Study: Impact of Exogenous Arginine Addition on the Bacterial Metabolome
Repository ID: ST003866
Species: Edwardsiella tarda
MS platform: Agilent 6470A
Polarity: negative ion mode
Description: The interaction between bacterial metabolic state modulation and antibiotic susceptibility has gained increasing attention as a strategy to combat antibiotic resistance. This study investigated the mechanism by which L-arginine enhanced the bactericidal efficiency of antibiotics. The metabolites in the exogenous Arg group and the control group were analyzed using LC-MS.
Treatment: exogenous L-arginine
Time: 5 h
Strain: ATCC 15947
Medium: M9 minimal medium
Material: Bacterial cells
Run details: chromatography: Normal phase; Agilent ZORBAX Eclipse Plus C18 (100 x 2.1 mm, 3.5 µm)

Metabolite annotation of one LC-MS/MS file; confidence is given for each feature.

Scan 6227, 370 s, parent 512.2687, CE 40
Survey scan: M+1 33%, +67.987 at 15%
**WEAK (<10%)** 56.9181 78.9574 79.9561 80.9637 [HO3S-] 106.9796 [C2H3O3S-] 124.0062 [C2H6NO3S-] 128.0649 152.9943 220.2613 238.9916 285.9731 345.9398 493.9809 508.4562
**STRONG (>50%)** 512.2684 [C26H42NO7S- precursor]
Likely formula C26H43NO7S ([M-H]-, ion C26H42NO7S-). Likely class: Steroids and steroid derivatives. (p = 0.95).
Chance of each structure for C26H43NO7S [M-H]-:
- CC(C=CC(=O)NCCS(=O)(=O)O)C1CCC2C3C(O)C(O)C4CC(O)CCC4(C)C3CCC12C: 9%
- CC(CCC(=O)NCCS(=O)(=O)O)C1CCC2C3C(O)C=C4CC(O)CCC4(C)C3CC(O)C12C (in silico): 4%
- not listed: 87%

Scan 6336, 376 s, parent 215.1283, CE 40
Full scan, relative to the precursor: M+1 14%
**WEAK (<10%)** 116.9945 125.0967 128.9945 144.9901 147.0051 147.0444 154.1311 164.9949 174.9998 186.9982 195.9900 198.1212
**MEDIUM (10-50%)** 153.1275 [C10H17O- (loss of CH2O3)] 166.9919 194.9871 197.1177 [C11H17O3- (loss of H2O)]
**STRONG (>50%)** 215.1284 [C11H19O4- precursor]
Likely formula C11H20O4 ([M-H]-, ion C11H19O4-). Likely class: Fatty Acyls. (p = 0.99).
Chance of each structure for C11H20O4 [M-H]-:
- Undecanedioic acid, O=C(O)CCCCCCCCCC(=O)O: 29%
- not listed: 71%

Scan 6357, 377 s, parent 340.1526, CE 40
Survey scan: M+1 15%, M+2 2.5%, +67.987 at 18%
**WEAK (<10%)** 140.0111 144.1102 196.0373 [C5H11NO5P- (loss of C8H16O2)] 216.9888 236.9949 252.9883 254.9849 280.9805 300.9898 320.9986
**MEDIUM (10-50%)** 78.9578 [O3P-] 340.1529 [C13H27NO7P- precursor]
**STRONG (>50%)** 143.1068 [C8H15O2- (loss of C5H12NO5P)]
Lipid LPE 8:0 (C13H28NO7P, [M-H]-); chains and positions are not fixed. (p = 0.93)

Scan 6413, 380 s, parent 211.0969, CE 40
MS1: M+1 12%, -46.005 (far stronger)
**WEAK (<10%)** 116.9945 140.9948 166.0946 170.9867 190.9921 191.0117
**STRONG (>50%)** 165.0913 [C10H13O2- (loss of CH2O2)]
The ion is C11H15O4-. (p = 0.97)

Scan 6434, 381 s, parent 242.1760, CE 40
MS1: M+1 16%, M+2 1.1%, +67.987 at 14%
**WEAK (<10%)** 198.1860 220.9386 224.1651 [C13H22NO2- (loss of H2O)]
**MEDIUM (10-50%)** 181.1590 [C12H21O- (loss of CH3NO2)] 225.1492 [C13H21O3- (loss of NH3)]
**STRONG (>50%)** 242.1761 [C13H24NO3- precursor]
The ion is C13H24NO3-. Likely class: Fatty Acyls. (p = 1.00)

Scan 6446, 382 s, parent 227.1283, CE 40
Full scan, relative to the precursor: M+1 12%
**WEAK (<10%)** 92.9946 114.9875 128.9946 130.9824 140.9946 142.9916 159.0049 162.9973 166.9917 176.9953 184.1410 186.9987 187.0180 198.9982 207.0059 218.7470
**MEDIUM (10-50%)** 158.9774 165.1276 [C11H17O- (loss of CH2O3)] 178.9918 206.9866 227.1284 [C12H19O4- precursor]
**STRONG (>50%)** 183.1382 [C11H19O2- (loss of CO2)]
Likely formula C12H20O4 ([M-H]-, ion C12H19O4-). (p = 0.98)

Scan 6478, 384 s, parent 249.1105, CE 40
**WEAK (<10%)** 116.9947 154.9921 178.9923 180.9728 181.1226 182.9870 188.9968 203.1048 209.0031 220.2197 235.0944 237.1120
**MEDIUM (10-50%)** 223.1312 228.9886 249.1111 [C12H18NaO4- precursor]
**STRONG (>50%)** 112.9846 [C2H2NaO4- (loss of C10H16)]
Likely formula C12H20O4 ([M+Na-2H]-, ion C12H18NaO4-). Another ion of the same compound would help confirm this. (p = 0.92)

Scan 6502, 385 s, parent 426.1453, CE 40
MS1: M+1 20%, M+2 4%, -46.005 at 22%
**WEAK (<10%)** 68.9944 112.9840 134.0462 165.0106 178.0192 221.9473 234.9992 244.1046 248.0661 248.1269 249.1000 250.9935 252.9889 262.9926 266.9863 268.9451 276.9901 280.9836 283.0013 290.9877 312.0785 318.9825 326.9890 338.9905 342.9635 346.9875 366.9892 386.9980 405.9987 406.9973
**MEDIUM (10-50%)** 179.0269 [C8H7N2OS-] 180.0340 [C6H6N5S-] 219.8531 358.9949 380.1393 [C16H22N5O4S- (loss of CH2O2)]
**STRONG (>50%)** 248.0971
The ion is C17H24N5O6S-. Likely class: Purine nucleosides. (p = 0.96)

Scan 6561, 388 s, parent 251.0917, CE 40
**WEAK (<10%)** 76.9690 79.9560 81.0334 [C5H5O- (loss of C8H10O4)] 92.9944 112.9846 114.9892 116.9278 116.9949 140.9945 150.0309 154.9917 164.9944 166.9921 182.9868 183.0045 183.1382 186.9976 189.1283 191.0101 208.1061 210.9808 211.0182 222.9987
**MEDIUM (10-50%)** 109.0283 [C6H5O2- (loss of C7H10O3)] 120.9589 122.0360 [C7H6O2-•] 179.1070 [C11H15O2- (loss of C2O3)] 190.9919 202.9923 210.9986 230.9866 231.0094 251.0954
**STRONG (>50%)** 207.1021 [C12H15O3- (loss of CO2)]
Likely formula C13H16O5 ([M-H]-, ion C13H15O5-). (p = 0.97)

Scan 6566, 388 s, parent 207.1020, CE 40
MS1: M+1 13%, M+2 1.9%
**WEAK (<10%)** 68.9945 81.0333 [C5H5O- (loss of C7H10O2)] 81.0698 [C6H9- (loss of C6H6O3)] 87.9241 92.9946 97.0645 [C6H9O- (loss of C6H6O2)] 103.9189 104.9264 106.0412 116.9945 122.0362 [C7H6O2-•] 138.9091 138.9992 140.9948 150.0313 [C8H6O3-•] 151.0385 [C8H7O3- (loss of C4H8)] 156.9198 159.0050 166.9920 177.0548 [C10H9O3- (loss of C2H6)] 178.9917 180.1102 186.9984 191.0706 [C11H11O3- (loss of CH4)] 192.0784 [C11H12O3-•]
**MEDIUM (10-50%)** 109.0283 [C6H5O2- (loss of C6H10O)] 179.1069 [C11H15O2- (loss of CO)]
**STRONG (>50%)** 207.1023 [C12H15O3- precursor]
Best ion formula, uncertain: C12H15O3-. (p = 0.79)

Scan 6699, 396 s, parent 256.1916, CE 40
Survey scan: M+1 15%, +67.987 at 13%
**WEAK (<10%)** 64.0464 64.0498 68.9941 92.9943 108.9892 116.9274 124.8305 140.9946 170.9864 182.8882 188.9944 190.9916 192.9879 212.2007 215.9958 216.9897 218.2095 218.2365 224.0282 228.9887 236.9780 236.9994 238.1806 [C14H24NO2- (loss of H2O)] 239.1373 240.1691
**MEDIUM (10-50%)** 195.1747 [C13H23O- (loss of CH3NO2)] 239.1647 [C14H23O3- (loss of NH3)]
**STRONG (>50%)** 256.1917 [C14H26NO3- precursor]
Likely formula C14H27NO3 ([M-H]-, ion C14H26NO3-). Likely class: Fatty Acyls. (p = 0.96).
Chance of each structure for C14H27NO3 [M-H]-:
- 14-amino-14-oxotetradecanoic acid, NC(=O)CCCCCCCCCCCCC(=O)O (in silico): 20%
- not listed: 80%

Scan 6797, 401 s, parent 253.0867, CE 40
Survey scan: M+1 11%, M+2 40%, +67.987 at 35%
**WEAK (<10%)** 92.9941 99.9247 116.9945 131.0488 166.9911 183.9124 184.9148 185.0014 202.9912 209.1311 209.1542 212.9966 233.0032
**MEDIUM (10-50%)** 116.9274 204.9886 232.9828
**STRONG (>50%)** 209.0967 [C15H13O- (loss of CO2)] 253.0870 [C16H13O3- precursor]
Likely formula C16H14O3 ([M-H]-, ion C16H13O3-). (p = 0.99)

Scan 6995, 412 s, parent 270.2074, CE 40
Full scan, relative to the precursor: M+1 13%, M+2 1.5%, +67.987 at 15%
**WEAK (<10%)** 116.9276 126.9034 201.8822 202.9916 204.9884 210.1933 223.0000 226.2171 [C14H28NO- (loss of CO2)] 229.9919 249.9998 250.9937 252.1965 [C15H26NO2- (loss of H2O)]
**MEDIUM (10-50%)** 209.1905 [C14H25O- (loss of CH3NO2)] 253.1807 [C15H25O3- (loss of NH3)]
**STRONG (>50%)** 270.2076 [C15H28NO3- precursor]
Likely formula C15H29NO3 ([M-H]-, ion C15H28NO3-). Likely class: Fatty Acyls. (p = 0.99).
Chance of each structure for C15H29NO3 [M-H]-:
- 15-amino-15-oxopentadecanoic acid, NC(=O)CCCCCCCCCCCCCC(=O)O (in silico): 20%
- not listed: 80%

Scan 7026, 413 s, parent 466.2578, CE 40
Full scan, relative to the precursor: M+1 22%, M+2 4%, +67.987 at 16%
**WEAK (<10%)** 140.0108 155.1068 [C9H15O2-] 169.1221 171.1015 [C9H15O3-] 196.0371 [C5H11NO5P-] 214.0479 267.1967 270.2155
**MEDIUM (10-50%)** 78.9578 [O3P-] 251.2013 [C16H27O2-] 466.2570 [C21H41NO8P- precursor]
**STRONG (>50%)** 269.2123 [C19H27N-•]
The ion is C21H41NO8P-. Likely class: Glycerophospholipids. (p = 0.99)

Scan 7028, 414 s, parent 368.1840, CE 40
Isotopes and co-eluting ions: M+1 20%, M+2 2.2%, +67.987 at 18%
**WEAK (<10%)** 140.0105 168.9885 172.1408 196.0375 [C5H11NO5P- (loss of C10H20O2)] 328.9821 348.9889
**MEDIUM (10-50%)** 78.9578 [O3P-] 368.1842 [C15H31NO7P- precursor]
**STRONG (>50%)** 171.1382 [C10H19O2- (loss of C5H12NO5P)]
Lipid: LPE 10:0 (C15H32NO7P, [M-H]-).

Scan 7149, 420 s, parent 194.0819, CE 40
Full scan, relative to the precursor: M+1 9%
**WEAK (<10%)** 149.0596 [C9H9O2- (loss of CH3NO)] 164.0835 179.0580 [C9H9NO3-•]
**STRONG (>50%)** 194.0822 [C10H12NO3- precursor]
Likely formula C10H13NO3 ([M-H]-, ion C10H12NO3-). (p = 0.99).
Chance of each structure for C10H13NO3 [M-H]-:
- 2-tert-butyl-4-nitrophenol, CC(C)(C)c1cc([N+](=O)[O-])ccc1O: 15%
- not listed: 85%

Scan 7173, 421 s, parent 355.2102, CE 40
**WEAK (<10%)** 68.9944 78.9578 103.9177 113.0960 [C7H13O-] 127.1121 138.0533 143.1072 154.9923 178.9924 190.9911 204.9890 210.9978 216.9884 228.9880 231.0051 240.9882 247.0005 264.9889 266.9869 269.2123 274.9945 277.1786 [C17H25O3- (loss of H7NaO3)] 285.2093 287.1318 294.9793 306.9813 326.9878
**MEDIUM (10-50%)** 309.2048 314.9828 334.9911 355.2107 [C17H32NaO6- precursor]
**STRONG (>50%)** 287.2226 [C16H31O4- (loss of CHNaO2)]
The ion is C17H32NaO6-. Another ion of the same compound would help confirm this. (p = 0.91)

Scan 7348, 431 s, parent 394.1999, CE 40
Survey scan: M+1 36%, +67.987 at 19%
**WEAK (<10%)** 70.0565 74.0203 102.9478 140.0110 [C2H7NO4P-] 146.9372 152.9951 171.0050 189.9318 190.9282 195.8726 196.0371 [C5H11NO5P- (loss of C12H22O2)] 217.7961 227.2019 262.8792 314.9870 336.7895 374.9874
**MEDIUM (10-50%)** 78.9579 [O3P-] 217.8210 394.1997 [C17H33NO7P- precursor]
**STRONG (>50%)** 197.1541 [C12H21O2- (loss of C5H12NO5P)]
[M-H]- of LPE 12:1, C17H34NO7P (rule-based lipid annotation).
